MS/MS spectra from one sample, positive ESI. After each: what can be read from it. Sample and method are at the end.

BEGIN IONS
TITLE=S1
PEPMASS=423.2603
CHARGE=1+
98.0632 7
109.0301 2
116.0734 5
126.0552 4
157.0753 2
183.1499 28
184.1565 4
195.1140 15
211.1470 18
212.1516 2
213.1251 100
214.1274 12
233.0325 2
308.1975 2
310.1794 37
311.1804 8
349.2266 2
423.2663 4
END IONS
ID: Likely formula C21H34N4O5 ([M+H]+, ion C21H35N4O5+). Class: Polypeptides. It comes off at 2.2 min.
Assigned peaks: m/z 310.1794 C20H24NO2+; m/z 213.1251 C13H15N3+•; m/z 195.1140 C10H15N2O2+; m/z 183.1499 C10H19N2O+
Structure candidates for C21H34N4O5 [M+H]+, most likely first: 0.12 CC(C)CC(N)C(=O)N1CCCC1C(=O)N1CCCC1C(=O)N1CCCC1C(=O)O (in silico); 0.09 CCC(C)C(N)C(=O)N1CCCC1C(=O)N1CCCC1C(=O)N1CCCC1C(=O)O (in silico); 0.79 none of these

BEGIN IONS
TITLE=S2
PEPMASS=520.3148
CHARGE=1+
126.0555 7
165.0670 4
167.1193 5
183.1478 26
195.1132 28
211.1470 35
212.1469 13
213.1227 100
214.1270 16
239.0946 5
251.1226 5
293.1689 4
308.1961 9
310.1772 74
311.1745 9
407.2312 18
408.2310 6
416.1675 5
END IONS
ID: Likely formula C26H41N5O6 ([M+H]+, ion C26H42N5O6+). Class: Polypeptides. It comes off at 2.7 min.
Assigned peaks: m/z 310.1772 C15H24N3O4+; m/z 308.1961 C16H26N3O3+; m/z 213.1227 C10H17N2O3+; m/z 195.1132 C10H15N2O2+; m/z 165.0670 C8H9N2O2+; m/z 126.0555 C6H8NO2+
Structure candidates for C26H41N5O6 [M+H]+, most likely first: 0.12 CCC(C)C(N)C(=O)N1CCCC1C(=O)N1CCCC1C(=O)N1CCCC1C(=O)N1CCCC1C(=O)O (in silico); 0.08 CC(C)CC(N)C(=O)N1CCCC1C(=O)N1CCCC1C(=O)N1CCCC1C(=O)N1CCCC1C(=O)O (in silico); 0.80 none of these

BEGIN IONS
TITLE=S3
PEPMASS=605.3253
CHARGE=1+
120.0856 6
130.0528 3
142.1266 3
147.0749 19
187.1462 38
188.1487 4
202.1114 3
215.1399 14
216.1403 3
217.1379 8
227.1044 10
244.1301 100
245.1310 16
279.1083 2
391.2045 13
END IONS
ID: Likely formula C29H44N6O8 ([M+H]+, ion C29H45N6O8+). Class: Polypeptides. It comes off at 3.0 min.
Assigned peaks: m/z 391.2045 C15H29N5O7+•; m/z 244.1301 C10H18N3O4+; m/z 227.1044 C11H11N6+; m/z 215.1399 C10H19N2O3+

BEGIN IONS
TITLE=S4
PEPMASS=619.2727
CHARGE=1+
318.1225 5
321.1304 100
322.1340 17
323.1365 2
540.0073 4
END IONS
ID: Composition C30H44NaO12+; not identified further. It comes off at 3.2 min.
Assigned peaks: m/z 321.1304 C15H22NaO6+

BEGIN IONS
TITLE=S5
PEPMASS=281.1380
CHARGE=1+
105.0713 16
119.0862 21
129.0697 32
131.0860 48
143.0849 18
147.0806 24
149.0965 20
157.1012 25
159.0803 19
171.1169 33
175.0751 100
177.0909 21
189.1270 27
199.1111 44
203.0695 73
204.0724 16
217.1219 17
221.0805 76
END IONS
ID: Composition C15H21O5+; not identified further. Class: Prenol lipids. It comes off at 3.2 min.
Assigned peaks: m/z 221.0805 C12H13O4+ (loss of C3H8O); m/z 217.1219 C14H17O2+ (loss of CH2O2 + H2O); m/z 203.0695 C12H11O3+ (loss of C3H10O2); m/z 199.1111 C14H15O+ (loss of CH6O4); m/z 189.1270 C13H17O+ (loss of C2H4O4); m/z 177.0909 C11H13O2+; m/z 175.0751 C11H11O2+; m/z 171.1169 C13H15+; m/z 159.0803 C11H11O+; m/z 157.1012 C12H13+; m/z 149.0965 C10H13O+; m/z 147.0806 C10H11O+; m/z 143.0849 C11H11+; m/z 131.0860 C10H11+; m/z 129.0697 C10H9+; m/z 119.0862 C9H11+

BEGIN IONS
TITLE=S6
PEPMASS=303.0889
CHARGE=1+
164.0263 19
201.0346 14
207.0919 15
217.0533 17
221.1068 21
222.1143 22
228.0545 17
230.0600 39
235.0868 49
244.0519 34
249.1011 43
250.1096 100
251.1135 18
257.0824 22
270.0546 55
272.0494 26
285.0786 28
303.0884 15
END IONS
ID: Best formula C16H15ClN2O2 as [M+H]+; not identified further. It comes off at 3.3 min.
Assigned peaks: m/z 303.0884 C16H16ClN2O2+ precursor; m/z 285.0786 C16H14ClN2O+ (loss of H2O); m/z 270.0546 C15H11ClN2O+•; m/z 250.1096 C16H14N2O+•; m/z 249.1011 C16H13N2O+ (loss of H3ClO); m/z 244.0519 C14H11ClNO+ (loss of C2H5NO); m/z 235.0868 C15H11N2O+ (loss of CH5ClO); m/z 230.0600 C13H11ClN2+•; m/z 222.1143 C15H14N2+•; m/z 221.1068 C15H13N2+ (loss of CH3ClO2); m/z 217.0533 C12H10ClN2+ (loss of C4H6O2); m/z 207.0919 C14H11N2+ (loss of C2H5ClO2); m/z 201.0346 C12H8ClN+•; m/z 164.0263 C9H7ClN+

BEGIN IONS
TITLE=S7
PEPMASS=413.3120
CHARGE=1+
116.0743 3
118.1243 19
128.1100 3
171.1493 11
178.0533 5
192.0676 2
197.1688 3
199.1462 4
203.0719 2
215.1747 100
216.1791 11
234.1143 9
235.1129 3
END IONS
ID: Likely formula C21H40N4O4 ([M+H]+, ion C21H41N4O4+). It comes off at 3.3 min.
Assigned peaks: m/z 215.1747 C11H23N2O2+; m/z 171.1493 C9H19N2O+

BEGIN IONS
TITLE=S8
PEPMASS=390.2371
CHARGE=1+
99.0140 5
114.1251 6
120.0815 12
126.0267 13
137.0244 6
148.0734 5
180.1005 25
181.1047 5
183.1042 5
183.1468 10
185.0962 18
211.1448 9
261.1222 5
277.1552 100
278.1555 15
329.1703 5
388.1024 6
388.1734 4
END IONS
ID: Likely formula C21H31N3O4 ([M+H]+, ion C21H32N3O4+). It comes off at 3.7 min.
Assigned peaks: m/z 278.1555 C19H20NO+; m/z 277.1552 C15H21N2O3+; m/z 261.1222 C14H17N2O3+; m/z 211.1448 C11H19N2O2+; m/z 185.0962 C13H13O+; m/z 137.0244 C7H5O3+; m/z 120.0815 C8H10N+
Structure candidates for C21H31N3O4 [M+H]+, most likely first: 0.06 COC(=O)C(Cc1ccccc1)NC(=O)C1CCCN1C(=O)C(N)CC(C)C (in silico); 0.06 CCC(C)C(N)C(=O)N1CCCC1C(=O)NC(Cc1ccccc1)C(=O)OC (in silico); 0.88 none of these

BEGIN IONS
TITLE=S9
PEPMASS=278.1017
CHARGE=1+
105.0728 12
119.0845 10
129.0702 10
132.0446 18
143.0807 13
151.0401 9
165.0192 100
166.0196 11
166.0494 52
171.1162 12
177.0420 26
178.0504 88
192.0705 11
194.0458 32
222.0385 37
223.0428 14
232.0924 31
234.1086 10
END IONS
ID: Composition C14H16NO5+; not identified further. It comes off at 3.7 min.
Assigned peaks: m/z 194.0458 C9H8NO4+ (loss of C5H8O); m/z 178.0504 C9H8NO3+; m/z 177.0420 C9H7NO3+•; m/z 171.1162 C13H15+; m/z 166.0494 C8H8NO3+; m/z 165.0192 C8H5O4+; m/z 151.0401 C8H7O3+; m/z 132.0446 C8H6NO+; m/z 129.0702 C10H9+

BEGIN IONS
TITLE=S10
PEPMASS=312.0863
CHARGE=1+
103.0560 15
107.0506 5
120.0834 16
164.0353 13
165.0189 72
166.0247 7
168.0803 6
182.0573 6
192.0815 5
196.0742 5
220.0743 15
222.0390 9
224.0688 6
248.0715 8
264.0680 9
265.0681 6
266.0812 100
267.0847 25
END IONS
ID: Likely formula C17H13NO5 ([M+H]+, ion C17H14NO5+). It comes off at 3.8 min.
Assigned peaks: m/z 266.0812 C16H12NO3+ (loss of CH2O2); m/z 248.0715 C16H10NO2+ (loss of CH2O2 + H2O); m/z 222.0390 C10H8NO5+ (loss of C7H6); m/z 192.0815 C14H10N+; m/z 168.0803 C12H10N+; m/z 165.0189 C8H5O4+; m/z 164.0353 C8H6NO3+

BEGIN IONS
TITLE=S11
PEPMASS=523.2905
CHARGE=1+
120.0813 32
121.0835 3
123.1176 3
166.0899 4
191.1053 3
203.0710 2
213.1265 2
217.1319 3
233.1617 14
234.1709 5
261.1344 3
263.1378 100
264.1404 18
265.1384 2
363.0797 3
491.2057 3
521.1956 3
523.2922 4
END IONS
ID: Composition C29H39N4O5+; not identified further. It comes off at 3.8 min.
Assigned peaks: m/z 523.2922 C29H39N4O5+ precursor; m/z 263.1378 C14H19N2O3+; m/z 234.1709 C11H24NO4+; m/z 233.1617 C9H21N4O3+; m/z 120.0813 C8H10N+

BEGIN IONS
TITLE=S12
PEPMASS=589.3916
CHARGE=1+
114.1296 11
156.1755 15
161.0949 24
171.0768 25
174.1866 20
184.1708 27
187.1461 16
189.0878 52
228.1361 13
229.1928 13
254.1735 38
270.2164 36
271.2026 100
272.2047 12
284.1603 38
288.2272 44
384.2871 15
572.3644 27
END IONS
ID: Likely formula C27H52N6O8 ([M+H]+, ion C27H53N6O8+). Class: Carboxylic acids and derivatives. It comes off at 4.2 min.
Assigned peaks: m/z 572.3644 C27H50N5O8+ (loss of NH3); m/z 384.2871 C20H38N3O4+; m/z 284.1603 C13H22N3O4+; m/z 271.2026 C14H27N2O3+; m/z 254.1735 C12H22N4O2+•; m/z 184.1708 C11H22NO+; m/z 171.0768 C7H11N2O3+; m/z 161.0949 C9H11N3+•; m/z 156.1755 C10H22N+

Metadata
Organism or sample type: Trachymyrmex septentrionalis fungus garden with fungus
Mass spectrometer: maXis
Sample metadata: strain: JKS1884; extract: dichloromethane-methanol 2:1; material: fungus garden; method: C18 reverse phase, ESI positive, maXis Q-TOF
Title: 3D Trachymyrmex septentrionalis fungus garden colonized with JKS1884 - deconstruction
